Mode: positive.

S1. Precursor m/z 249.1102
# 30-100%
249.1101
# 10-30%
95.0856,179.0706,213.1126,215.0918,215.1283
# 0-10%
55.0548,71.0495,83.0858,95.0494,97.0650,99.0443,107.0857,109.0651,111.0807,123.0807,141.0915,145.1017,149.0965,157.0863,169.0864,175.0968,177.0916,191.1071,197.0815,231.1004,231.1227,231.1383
Ion formula C12H18NaO4+; adduct and structure open. Another ion of the same compound would help confirm this. (p = 0.97). RT 153 s.

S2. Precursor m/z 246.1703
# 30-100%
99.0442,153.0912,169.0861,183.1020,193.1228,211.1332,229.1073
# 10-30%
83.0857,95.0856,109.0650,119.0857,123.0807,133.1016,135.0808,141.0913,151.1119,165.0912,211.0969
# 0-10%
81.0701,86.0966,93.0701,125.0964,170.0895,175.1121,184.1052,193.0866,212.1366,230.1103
Assigned ions: 211.1332 C12H19O3+, 183.1020 C10H15O3+, 169.0861 C9H13O3+. Likely formula C12H20O4 ([M+NH4]+, ion C12H24NO4+). (p = 0.98). RT 154 s.

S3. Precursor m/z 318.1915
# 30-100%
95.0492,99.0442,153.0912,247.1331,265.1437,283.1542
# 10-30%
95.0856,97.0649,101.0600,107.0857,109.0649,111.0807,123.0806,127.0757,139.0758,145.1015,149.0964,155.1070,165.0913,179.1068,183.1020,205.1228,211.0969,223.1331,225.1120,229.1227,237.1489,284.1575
Peaks explained: 283.1542 C15H23O5+, 265.1437 C15H21O4+. Likely formula C15H24O6 ([M+NH4]+, ion C15H28NO6+). (p = 0.94). RT 161 s.

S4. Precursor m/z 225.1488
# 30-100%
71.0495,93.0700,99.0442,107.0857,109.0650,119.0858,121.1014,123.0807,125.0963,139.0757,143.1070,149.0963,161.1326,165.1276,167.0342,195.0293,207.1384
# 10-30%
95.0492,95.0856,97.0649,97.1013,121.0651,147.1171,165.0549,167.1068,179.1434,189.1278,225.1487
Fragment formulas: 149.0963 C10H13O+, 123.0807 C8H11O+, 99.0442 C5H7O2+. Ion formula C13H21O3+; adduct and structure open. (p = 1.00). RT 152 s.

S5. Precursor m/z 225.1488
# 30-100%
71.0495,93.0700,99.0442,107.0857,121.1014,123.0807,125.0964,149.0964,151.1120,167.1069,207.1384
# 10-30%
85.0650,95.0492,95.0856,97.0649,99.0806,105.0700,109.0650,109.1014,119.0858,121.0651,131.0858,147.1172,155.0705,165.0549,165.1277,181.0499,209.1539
Fragment formulas: 149.0964 C10H13O+, 125.0964 C8H13O+, 123.0807 C8H11O+, 99.0442 C5H7O2+. Ion formula C13H21O3+; adduct and structure open. (p = 1.00). RT 166 s.

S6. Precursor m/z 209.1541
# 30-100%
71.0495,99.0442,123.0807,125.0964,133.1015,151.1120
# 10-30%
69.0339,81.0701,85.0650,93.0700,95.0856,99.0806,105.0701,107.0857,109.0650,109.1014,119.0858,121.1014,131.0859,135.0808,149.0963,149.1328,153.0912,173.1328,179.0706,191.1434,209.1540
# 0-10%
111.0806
Fragment formulas: 151.1120 C10H15O+, 125.0964 C8H13O+, 123.0807 C8H11O+. Ion formula C13H21O2+; adduct and structure open. (p = 1.00). RT 158 s.

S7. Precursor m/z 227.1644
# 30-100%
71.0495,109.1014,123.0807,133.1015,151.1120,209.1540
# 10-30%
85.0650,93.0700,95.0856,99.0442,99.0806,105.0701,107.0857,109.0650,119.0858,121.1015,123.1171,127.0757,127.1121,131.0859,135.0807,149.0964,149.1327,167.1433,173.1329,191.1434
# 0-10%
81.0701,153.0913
Assigned ions: 209.1540 C13H21O2+, 151.1120 C10H15O+, 133.1015 C10H13+, 123.0807 C8H11O+. Ion formula C13H23O3+; adduct and structure open. (p = 1.00). RT 163 s.

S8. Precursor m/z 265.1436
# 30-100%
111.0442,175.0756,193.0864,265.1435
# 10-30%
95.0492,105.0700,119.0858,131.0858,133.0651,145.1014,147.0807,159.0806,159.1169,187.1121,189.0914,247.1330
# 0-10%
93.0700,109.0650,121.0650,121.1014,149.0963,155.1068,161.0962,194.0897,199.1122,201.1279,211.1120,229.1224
Fragment formulas: 193.0864 C11H13O3+, 175.0756 C11H11O2+, 147.0807 C10H11O+, 111.0442 C6H7O2+. Ion formula C15H21O4+; adduct and structure open. (p = 1.00). RT 150 s.

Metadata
Organism: Homo sapiens
MS platform: Q Exactive
Study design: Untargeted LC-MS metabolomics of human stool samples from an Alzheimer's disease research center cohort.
Sample metadata: material: stool
Study: U19 Stanford ADRC Samples
Keywords: metabolomics, stool samples
